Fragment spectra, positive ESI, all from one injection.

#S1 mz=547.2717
(285.1282,100)
(286.1389,19)
(286.1739,12)
(489.1115,11)
(167.0942,11)
(267.1574,10)
(191.0802,10)
(139.0492,9)
(454.1316,9)
(249.1334,9) (C11H21O6+)
(317.0702,9) (C9H17O12+)
(342.9105,9)
(207.1388,9) (C13H19O2+)
(225.0932,9)
(267.0502,9) (C12H11O7+)
(492.7806,9)
(298.1028,9)
(545.1510,9)
(167.0723,8)
(389.0483,8)
(328.1961,8)
(540.8200,8)
(541.1483,8)
(373.7182,7)
(133.1015,7) (C10H13+)
(320.1075,7)
(527.0066,7)
(527.6836,7)
ID: Ion C24H44NaO12+, likely [2M+Na]+ of C12H22O6; structure open. This ion alone may not settle the call. Elutes at 3.1 min.

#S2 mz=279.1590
(149.0237,100) (C8H5O3+)
(205.0854,14) (C12H13O3+ (loss of C4H10O))
(206.0873,14)
(261.2385,10)
(167.0292,9)
(150.0271,8)
(261.2171,7)
(209.0573,7)
(219.2089,5)
(121.0289,5) (C7H5O2+)
(223.0964,5) (C12H15O4+ (loss of C4H8))
(89.0589,5)
(261.2862,5)
(264.1539,5)
(132.1766,5)
(220.9371,5)
(243.2074,5)
(279.1620,5) (C16H23O4+ (precursor))
(147.1746,4)
(151.1734,4)
(134.9218,4)
(215.1282,4) (C11H19O4+ (loss of C5H4))
(111.1191,4)
(149.0917,4)
(149.1345,4)
(139.1055,4)
(161.1335,4)
(109.1020,4)
ID: Ion C16H23O4+, likely [M+H]+ of C16H22O4; structure open. Class: Benzene and substituted derivatives. Elutes at 6.5 min.
Ranked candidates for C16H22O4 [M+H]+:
Dibutyl phthalate, CCCCOC(=O)c1ccccc1C(=O)OCCCC (0.10)
Diisobutyl phthalate, CC(C)COC(=O)c1ccccc1C(=O)OCC(C)C (0.05)
Dibutyl terephthalate, CCCCOC(=O)c1ccc(C(=O)OCCCC)cc1 (0.03)
not listed (0.82)

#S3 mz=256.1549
(163.0745,100) (C10H11O2+ (loss of C3H11NO2))
(239.1275,47) (C13H19O4+ (loss of NH3))
(105.0327,21) (C7H5O+)
(117.0912,20) (C6H13O2+)
(164.0793,9)
(240.1373,8)
(198.9922,5)
(107.0869,5)
(128.9038,5)
(177.1587,4)
(221.1116,4)
(115.0724,4)
(176.1072,4)
(92.0573,4)
(186.0223,4)
(105.0539,3)
(128.1443,3)
(74.9236,3)
(163.0444,3)
(237.1784,3)
(211.1407,3)
(228.8399,3)
(237.2212,3)
(117.0212,2)
(171.0811,2)
ID: Ion C13H22NO4+, likely [M+NH4]+ of C13H18O4; structure open. Elutes at 4.2 min.

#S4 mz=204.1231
(158.1168,100) (C8H16NO2+ (loss of CH2O2))
(204.1226,20) (C9H18NO4+ (precursor))
(89.0964,14) (C5H13O+)
(131.1090,14)
(95.9173,14)
(103.0543,14) (C8H7+)
(186.1066,13)
(143.1079,12) (C8H15O2+ (loss of CH3NO2))
(95.0451,11)
(84.9610,11)
(195.0298,11)
(176.0806,11)
(163.9364,10)
(159.1214,9)
(187.1234,9)
(132.1262,8)
(157.9446,7)
(160.1608,6)
(158.8954,6)
(177.2246,5)
(158.1870,4)
(162.9630,4)
(132.0942,3)
ID: Ion formula C9H18NO4+; adduct and structure open. Elutes at 2.7 min.

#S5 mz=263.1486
(245.1397,100) (C12H21O5+ (loss of H2O))
(227.1272,77) (C12H19O4+ (loss of 2 H2O))
(97.1011,40) (C7H13+)
(189.1113,37) (C9H17O4+ (loss of C3H6O2))
(209.1502,22)
(171.1029,19) (C9H15O3+ (loss of C3H8O3))
(228.1270,15)
(227.1671,13)
(246.1383,13)
(247.1105,13)
(109.1040,12)
(125.0970,12) (C8H13O+)
(227.1978,10)
(107.0868,10) (C8H11+)
(142.1370,10)
(143.1056,10) (C8H15O2+)
(139.1125,9) (C9H15O+)
(247.2262,9)
(191.1049,9) (C12H15O2+ (loss of H8O4))
(263.1500,9) (C12H23O6+ (precursor))
(135.0835,8)
(169.0614,8)
(190.1138,8)
(191.1572,8)
(101.0901,8)
(228.1600,8)
(229.1285,8)
(241.0545,8)
ID: Ion C12H23O6+, likely [M+H]+ of C12H22O6; structure open. Elutes at 3.1 min.

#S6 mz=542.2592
(137.0586,100) (C8H9O2+)
(327.1604,83)
(345.1685,68) (C20H25O5+)
(163.0763,34) (C10H11O2+)
(295.1372,27) (C12H23O8+)
(151.0731,25)
(133.0657,23) (C9H9O+)
(181.0477,21) (C9H9O4+)
(346.1686,19) (C12H28NO10+)
(536.5566,16)
(138.0617,16)
(363.1795,15) (C20H27O6+)
(437.1488,15)
(267.1487,14)
(269.1365,14) (C14H21O5+)
(413.2087,14)
(138.0197,13)
(328.1736,13) (C16H26NO6+)
(505.4866,13)
(145.0670,12)
(164.0786,12)
(516.5096,12)
(521.0827,12)
(122.0391,12)
(249.1521,12)
(319.2011,12)
(94.0381,12)
(123.0448,12) (C7H7O2+)
ID: Ion C26H40NO11+, likely [M+NH4]+ of C26H36O11; structure open. Elutes at 3.0 min.
Ranked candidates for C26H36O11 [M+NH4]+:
Secoisolariciresinol monoglucoside, COc1cc(CC(CO)C(COC2OC(CO)C(O)C(O)C2O)Cc2ccc(O)c(OC)c2)ccc1O (0.30)
COc1cc(CC(CO)C(CO)Cc2ccc(OC3OC(CO)C(O)C(O)C3O)c(OC)c2)ccc1O (0.20)
COc1cc(CCC(OC2OC(CO)C(O)C(O)C2O)C(O)CCCc2ccc(O)c(O)c2)ccc1O (0.07)
not listed (0.43)

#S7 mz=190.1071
(144.1013,100) (C7H14NO2+ (loss of CH2O2))
(172.0963,35) (C8H14NO3+ (loss of H2O))
(118.0866,30) (C5H12NO2+ (loss of C3H4O2))
(145.0997,28)
(190.1079,24) (C8H16NO4+ (precursor))
(173.1000,12)
(125.9862,10)
(160.1080,10)
(162.0027,10)
(119.0859,9)
(133.1014,9)
(147.0563,8)
(167.9672,8)
(144.0011,7)
(148.9718,7)
(155.9721,7)
(131.9754,6)
(179.0155,6)
(173.1229,6)
(137.0661,5)
(152.8227,4)
ID: Ion formula C8H16NO4+; adduct and structure open. Elutes at 2.2 min.

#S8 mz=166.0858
(120.0805,100) (C8H10N+ (loss of CH2O2))
(166.0863,62) (C9H12NO2+ (precursor))
(121.0814,17)
(103.0515,6)
(143.9916,5)
(113.9257,5)
(131.0681,5)
(130.9632,4)
(110.0362,4)
(93.0671,4)
(131.9480,4)
(149.0562,4)
(94.0438,4)
(148.9936,4)
(139.9767,4)
(148.9737,4)
(150.0096,4)
(110.9745,4)
(131.0430,4)
(156.9792,4)
(122.0128,3)
(151.1073,3)
(122.9522,3)
(111.0751,3)
(91.0510,2)
(150.1046,2)
ID: Ion formula C9H12NO2+; adduct and structure open. Elutes at 0.8 min.
Ranked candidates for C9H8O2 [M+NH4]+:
Cinnamic acid, O=C(O)C=Cc1ccccc1 (0.25)
not listed (0.75)

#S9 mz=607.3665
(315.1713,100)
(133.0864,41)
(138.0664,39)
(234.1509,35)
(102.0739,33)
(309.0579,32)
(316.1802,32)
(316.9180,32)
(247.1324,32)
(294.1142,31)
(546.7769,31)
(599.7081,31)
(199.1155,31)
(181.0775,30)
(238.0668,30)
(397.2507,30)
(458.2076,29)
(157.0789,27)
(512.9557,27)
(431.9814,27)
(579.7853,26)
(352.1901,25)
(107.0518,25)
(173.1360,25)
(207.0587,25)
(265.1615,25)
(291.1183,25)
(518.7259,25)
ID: Not annotated. Elutes at 4.0 min.

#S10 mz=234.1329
(217.1064,100) (C10H17O5+ (loss of NH3))
(173.0804,41) (C8H13O4+ (loss of C2H7NO))
(218.1111,21)
(155.0679,13)
(111.0449,10) (C6H7O2+)
(129.0555,9) (C6H9O3+)
(174.0841,8)
(199.0968,7) (C10H15O4+ (loss of H2O + NH3))
(201.1076,5)
(207.0584,4)
(127.0761,4)
(156.0902,4)
(215.1161,4)
(80.9114,4)
(113.0573,4)
(173.1162,3)
(219.1144,3)
(199.1320,3)
(109.9006,3)
(122.0610,3)
(217.0704,3)
(217.1483,3)
(182.9653,3)
(110.0987,2)
(101.0620,2)
(234.1346,2) (C10H20NO5+ (precursor))
(112.0465,2)
(157.1310,2)
ID: Ion formula C10H20NO5+; adduct and structure open. Elutes at 2.8 min.

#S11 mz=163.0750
(105.0331,100) (C7H5O+ (loss of C3H6O))
(163.0751,87) (C10H11O2+ (precursor))
(121.0574,10)
(143.9941,7)
(106.1037,3)
ID: Ion formula C10H11O2+; adduct and structure open. Possibly formed in the source. Elutes at 6.3 min.

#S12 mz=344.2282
(327.2009,100) (C14H31O8+ (loss of NH3))
(133.0858,20) (C6H13O3+)
(344.2273,14) (C14H34NO8+ (precursor))
(328.2053,12)
(177.1111,7) (C8H17O4+)
(89.0581,6)
(163.0739,6) (C10H11O2+)
(149.0981,4)
(283.1794,4)
(239.1469,4)
(169.0977,3)
(185.0815,3)
(132.1016,3)
(240.0526,3)
(246.1523,3)
(187.1076,3)
(204.8848,3)
(316.7166,2)
(221.1367,2)
(257.1544,2)
(175.1144,2)
(132.0715,2)
(326.0929,2)
(82.8995,2)
(275.1049,2)
(247.0482,2)
ID: C14H30O8, seen as [M+NH4]+; assigned to heptaethylene glycol, OCCOCCOCCOCCOCCOCCOCCO. Elutes at 2.4 min.
Ranked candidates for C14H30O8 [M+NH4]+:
heptaethylene glycol, OCCOCCOCCOCCOCCOCCOCCO (0.92)
not listed (0.08)

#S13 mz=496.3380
(184.0734,100) (C5H15NO4P+)
(496.3376,68) (C24H51NO7P+ (precursor))
(104.1060,41) (C5H14NO+)
(357.1879,25)
(162.1342,21)
(238.8894,21)
(462.2972,21) (C23H45NO6P+ (loss of CH6O))
(389.0245,21)
(463.3378,20)
(216.9191,20)
(329.1870,20)
(457.1696,20)
(260.7079,19)
(290.2370,19)
(479.2693,19)
(321.1717,18)
(227.1557,18)
(153.0931,17)
(258.1113,17)
(360.3508,17)
(412.3281,16)
(481.0945,16)
(257.1827,16)
(479.9484,15)
(494.3835,14)
(449.2305,14)
(463.3022,14)
(244.1724,13)
ID: LPC 16:0, C24H50NO7P, [M+H]+; lysophosphatidylcholine by its class-specific fragments. Elutes at 6.1 min.

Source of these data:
Organism: Homo sapiens
Instrument: maXis
Study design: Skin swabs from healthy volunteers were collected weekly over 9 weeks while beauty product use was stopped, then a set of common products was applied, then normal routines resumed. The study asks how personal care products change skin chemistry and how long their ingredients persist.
Method: C18 positive ESI, maXis Q-TOF
Treatment: personal products resumed
Time: week 9
Material: skin swab, Arm
Clinical group: healthy
Dataset: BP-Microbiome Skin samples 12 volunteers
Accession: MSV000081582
